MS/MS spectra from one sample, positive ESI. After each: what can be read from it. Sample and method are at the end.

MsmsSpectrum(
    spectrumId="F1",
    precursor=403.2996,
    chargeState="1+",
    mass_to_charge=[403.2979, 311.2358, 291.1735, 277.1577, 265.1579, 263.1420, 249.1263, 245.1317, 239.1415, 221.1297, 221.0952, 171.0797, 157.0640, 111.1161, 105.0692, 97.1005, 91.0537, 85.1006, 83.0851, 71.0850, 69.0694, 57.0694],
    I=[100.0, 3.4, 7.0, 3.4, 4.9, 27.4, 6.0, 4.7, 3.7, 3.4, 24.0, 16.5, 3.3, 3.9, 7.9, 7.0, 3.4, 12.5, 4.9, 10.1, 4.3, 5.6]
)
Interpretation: Main product ions: 263.1420 C19H19O+, 221.0952 C16H13O+, 171.0797 C12H11O+, 85.1006 C6H13+. Formula only (level 4): ion C29H39O+; adduct uncertain. Elutes at 11.6 min.

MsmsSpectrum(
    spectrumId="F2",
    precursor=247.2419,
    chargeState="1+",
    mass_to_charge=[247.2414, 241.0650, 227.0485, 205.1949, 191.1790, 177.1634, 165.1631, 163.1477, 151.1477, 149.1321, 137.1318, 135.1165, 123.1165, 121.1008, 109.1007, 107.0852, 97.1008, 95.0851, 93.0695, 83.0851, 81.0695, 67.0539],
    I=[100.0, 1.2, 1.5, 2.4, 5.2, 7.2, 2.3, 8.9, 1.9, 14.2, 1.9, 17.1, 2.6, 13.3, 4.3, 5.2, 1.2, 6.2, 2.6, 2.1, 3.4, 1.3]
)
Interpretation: Fragment formulas: 149.1321 C11H17+, 135.1165 C10H15+. The ion is C18H31+. Confidence 1.00. Elutes at 10.6 min.

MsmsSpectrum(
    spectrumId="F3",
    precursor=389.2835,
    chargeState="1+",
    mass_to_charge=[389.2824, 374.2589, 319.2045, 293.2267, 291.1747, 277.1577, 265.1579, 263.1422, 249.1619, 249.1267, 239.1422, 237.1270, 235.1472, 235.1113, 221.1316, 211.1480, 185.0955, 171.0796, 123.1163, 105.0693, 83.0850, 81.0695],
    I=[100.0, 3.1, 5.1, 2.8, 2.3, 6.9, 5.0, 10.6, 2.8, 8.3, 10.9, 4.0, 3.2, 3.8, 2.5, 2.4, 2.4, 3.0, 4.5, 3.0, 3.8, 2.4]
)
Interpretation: Assigned ions: 263.1422 C19H19O+, 249.1267 C18H17O+, 239.1422 C17H19O+. Ion formula probably C28H37O+. Confidence 0.82. Elutes at 11.4 min.

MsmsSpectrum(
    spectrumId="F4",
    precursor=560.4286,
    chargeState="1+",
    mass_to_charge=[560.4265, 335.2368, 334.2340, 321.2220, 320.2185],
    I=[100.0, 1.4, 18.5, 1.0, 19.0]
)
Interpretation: Assigned ions: 334.2340 C18H33NNaO3+, 320.2185 C17H31NNaO3+. Likely formula C32H59NO5 ([M+Na]+, ion C32H59NNaO5+). Likely class: Carboxylic acids and derivatives. Confidence 0.96. Elutes at 12.3 min.
Ranked candidates for C32H59NO5 [M+Na]+: 2-[8-[(Z)-tetradec-9-enoyl]oxyhexadecanoylamino]acetic acid, CCCCC=CCCCCCCCC(=O)OC(CCCCCCCC)CCCCCCC(=O)NCC(=O)O (0.25) | CC(C)CCCCCCC=CCCC(=O)OC(CCCCCCCCCCC(C)C)CC(=O)NCC(=O)O (in silico) (0.05) | something else (0.70)

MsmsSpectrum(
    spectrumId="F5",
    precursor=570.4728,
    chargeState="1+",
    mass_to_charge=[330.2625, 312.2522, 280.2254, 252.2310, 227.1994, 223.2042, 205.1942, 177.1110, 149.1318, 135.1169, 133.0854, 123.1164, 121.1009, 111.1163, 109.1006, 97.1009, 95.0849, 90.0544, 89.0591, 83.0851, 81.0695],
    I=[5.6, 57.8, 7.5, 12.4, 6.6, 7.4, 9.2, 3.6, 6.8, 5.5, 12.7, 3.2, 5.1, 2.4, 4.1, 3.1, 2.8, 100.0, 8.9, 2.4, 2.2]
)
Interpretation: Peaks explained: 312.2522 C18H34NO3+, 280.2254 C17H30NO2+, 252.2310 C16H30NO+, 205.1942 C15H25+. Ion formula probably C33H64NO6+. Confidence 0.51. Elutes at 12.0 min.

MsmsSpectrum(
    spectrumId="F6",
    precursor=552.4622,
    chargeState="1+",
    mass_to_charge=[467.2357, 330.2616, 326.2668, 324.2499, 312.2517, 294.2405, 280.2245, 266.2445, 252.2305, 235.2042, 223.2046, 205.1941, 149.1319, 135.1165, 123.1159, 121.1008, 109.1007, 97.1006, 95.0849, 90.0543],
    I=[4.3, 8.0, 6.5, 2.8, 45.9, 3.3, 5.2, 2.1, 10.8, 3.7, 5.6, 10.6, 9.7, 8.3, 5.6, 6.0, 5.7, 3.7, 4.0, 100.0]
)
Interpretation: Fragment formulas: 312.2517 C18H34NO3+, 252.2305 C16H30NO+, 205.1941 C15H25+, 90.0543 C3H8NO2+. Likely formula C33H61NO5 ([M+H]+, ion C33H62NO5+). Likely class: Carboxylic acids and derivatives. Confidence 0.98. Elutes at 12.6 min.
Ranked candidates for C33H61NO5 [M+H]+: COC(=O)CNC(=O)CC(CCCCCCCCCC(C)C)OC(=O)CCC=CCCCCCCCC(C)C (in silico) (0.15) | something else (0.85)

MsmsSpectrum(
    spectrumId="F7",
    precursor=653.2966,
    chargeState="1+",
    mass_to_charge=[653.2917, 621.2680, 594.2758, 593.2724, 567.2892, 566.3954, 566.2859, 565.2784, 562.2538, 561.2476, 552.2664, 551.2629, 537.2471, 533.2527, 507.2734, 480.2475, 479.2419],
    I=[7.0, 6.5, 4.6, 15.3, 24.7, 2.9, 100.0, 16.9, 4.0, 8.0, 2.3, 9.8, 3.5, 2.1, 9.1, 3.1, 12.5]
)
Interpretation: Main product ions: 593.2724 C35H37N4O5+, 565.2784 C34H37N4O4+, 551.2629 C33H35N4O4+. Likely formula C37H40N4O7 ([M+H]+, ion C37H41N4O7+). Likely class: Tetrapyrroles and derivatives. Confidence 0.97. Elutes at 11.0 min.
Ranked candidates for C37H40N4O7 [M+H]+: C=Cc1c(C)c2cc3nc(c4c5nc(cc6[nH]c(cc1[nH]2)c(C)c6CC)C(C)=C5C(=O)OC4(OC)C(=O)OC)C(CCC(=O)OC)C3C (0.15) | C=Cc1c(C)c2cc3nc(c(C(=O)C(=O)OC)c4nc(cc5[nH]c(cc1[nH]2)c(C)c5CC)C(C)=C4C(=O)OC)C(CCC(=O)OC)C3C (in silico) (0.05) | something else (0.80)

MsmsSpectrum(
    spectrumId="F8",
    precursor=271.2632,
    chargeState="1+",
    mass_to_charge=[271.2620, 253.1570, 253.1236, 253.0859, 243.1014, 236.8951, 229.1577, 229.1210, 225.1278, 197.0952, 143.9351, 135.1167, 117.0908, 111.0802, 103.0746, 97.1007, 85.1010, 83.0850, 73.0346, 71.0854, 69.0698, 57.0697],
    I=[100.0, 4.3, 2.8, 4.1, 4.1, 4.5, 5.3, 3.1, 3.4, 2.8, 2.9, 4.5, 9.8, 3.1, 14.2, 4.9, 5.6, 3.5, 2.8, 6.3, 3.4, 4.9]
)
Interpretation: Assigned ions: 117.0908 C6H13O2+, 103.0746 C5H11O2+, 97.1007 C7H13+, 85.1010 C6H13+, 71.0854 C5H11+, 57.0697 C4H9+. The ion is C17H35O2+. Confidence 0.99. Elutes at 16.0 min.
Ranked candidates for C17H34O2 [M+H]+: Methyl hexadecanoate, CCCCCCCCCCCCCCCC(=O)OC (0.10) | Pentadecyl acetate, CCCCCCCCCCCCCCCOC(C)=O (0.04) | something else (0.86)

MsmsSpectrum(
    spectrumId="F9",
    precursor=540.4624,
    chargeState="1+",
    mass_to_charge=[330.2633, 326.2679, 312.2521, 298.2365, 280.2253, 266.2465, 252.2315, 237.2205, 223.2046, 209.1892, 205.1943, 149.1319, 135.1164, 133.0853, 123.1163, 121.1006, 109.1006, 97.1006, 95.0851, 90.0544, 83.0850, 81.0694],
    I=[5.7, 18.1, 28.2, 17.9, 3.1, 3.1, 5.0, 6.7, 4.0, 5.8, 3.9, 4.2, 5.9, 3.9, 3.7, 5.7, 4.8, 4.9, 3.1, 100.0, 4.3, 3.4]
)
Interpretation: Main product ions: 326.2679 C19H36NO3+, 312.2521 C18H34NO3+, 90.0544 C3H8NO2+. The ion is C32H62NO5+. Likely class: Carboxylic acids and derivatives. Confidence 1.00. Elutes at 12.8 min.

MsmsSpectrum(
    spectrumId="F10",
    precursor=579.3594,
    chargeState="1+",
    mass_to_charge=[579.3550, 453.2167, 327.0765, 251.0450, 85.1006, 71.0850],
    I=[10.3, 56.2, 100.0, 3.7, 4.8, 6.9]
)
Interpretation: Assigned ions: 453.2167 C27H34O4P+, 327.0765 C18H16O4P+. Likely formula C36H51O4P ([M+H]+, ion C36H52O4P+). Likely class: Organic phosphoric acids and derivatives. Confidence 0.97. Elutes at 12.6 min.
Ranked candidates for C36H51O4P [M+H]+: bis(4-nonylphenyl) phenyl phosphate, CCCCCCCCCc1ccc(OP(=O)(Oc2ccccc2)Oc2ccc(CCCCCCCCC)cc2)cc1 (0.05) | bis(2-nonylphenyl) phenyl phosphate, CCCCCCCCCc1ccccc1OP(=O)(Oc1ccccc1)Oc1ccccc1CCCCCCCCC (0.05) | something else (0.90)

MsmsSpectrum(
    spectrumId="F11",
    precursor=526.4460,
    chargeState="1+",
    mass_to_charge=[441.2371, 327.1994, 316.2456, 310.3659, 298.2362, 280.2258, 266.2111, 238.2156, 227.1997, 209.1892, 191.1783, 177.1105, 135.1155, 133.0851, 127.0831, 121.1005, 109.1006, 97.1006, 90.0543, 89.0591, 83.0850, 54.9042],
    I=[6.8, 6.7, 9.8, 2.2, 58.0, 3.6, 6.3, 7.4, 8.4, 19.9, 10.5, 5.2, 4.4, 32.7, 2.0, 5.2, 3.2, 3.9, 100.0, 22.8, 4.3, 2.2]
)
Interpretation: Peaks explained: 298.2362 C17H32NO3+, 209.1892 C14H25O+, 90.0543 C3H8NO2+. Likely formula C31H59NO5 ([M+H]+, ion C31H60NO5+). Confidence 0.93. Elutes at 12.5 min.

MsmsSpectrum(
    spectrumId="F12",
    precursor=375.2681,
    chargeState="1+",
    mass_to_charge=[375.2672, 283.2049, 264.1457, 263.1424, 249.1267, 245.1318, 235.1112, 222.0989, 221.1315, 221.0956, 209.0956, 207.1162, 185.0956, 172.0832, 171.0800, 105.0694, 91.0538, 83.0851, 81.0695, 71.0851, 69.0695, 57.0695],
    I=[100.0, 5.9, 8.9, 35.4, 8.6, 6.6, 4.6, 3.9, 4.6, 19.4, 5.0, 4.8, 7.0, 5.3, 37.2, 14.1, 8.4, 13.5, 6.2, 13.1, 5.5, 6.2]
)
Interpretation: Assigned ions: 263.1424 C19H19O+, 221.0956 C16H13O+, 171.0800 C12H11O+. Ion formula probably C27H35O+. Confidence 0.76. Elutes at 11.2 min.

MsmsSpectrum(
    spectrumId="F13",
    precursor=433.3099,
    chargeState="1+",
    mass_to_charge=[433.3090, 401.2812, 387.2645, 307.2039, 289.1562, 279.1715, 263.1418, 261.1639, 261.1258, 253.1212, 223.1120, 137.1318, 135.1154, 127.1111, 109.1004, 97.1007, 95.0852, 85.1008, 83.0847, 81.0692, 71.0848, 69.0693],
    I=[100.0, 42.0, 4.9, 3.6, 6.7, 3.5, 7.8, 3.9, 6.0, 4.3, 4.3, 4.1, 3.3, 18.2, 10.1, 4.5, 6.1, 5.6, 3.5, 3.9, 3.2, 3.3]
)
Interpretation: Main product ions: 401.2812 C29H37O+, 263.1418 C19H19O+, 261.1258 C19H17O+, 127.1111 C8H15O+, 109.1004 C8H13+, 95.0852 C7H11+. Ion formula probably C30H41O2+. Confidence 0.65. Elutes at 11.2 min.

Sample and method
Source given for the study: environmental samples
Acquired on: LTQ Orbitrap Elite
Material: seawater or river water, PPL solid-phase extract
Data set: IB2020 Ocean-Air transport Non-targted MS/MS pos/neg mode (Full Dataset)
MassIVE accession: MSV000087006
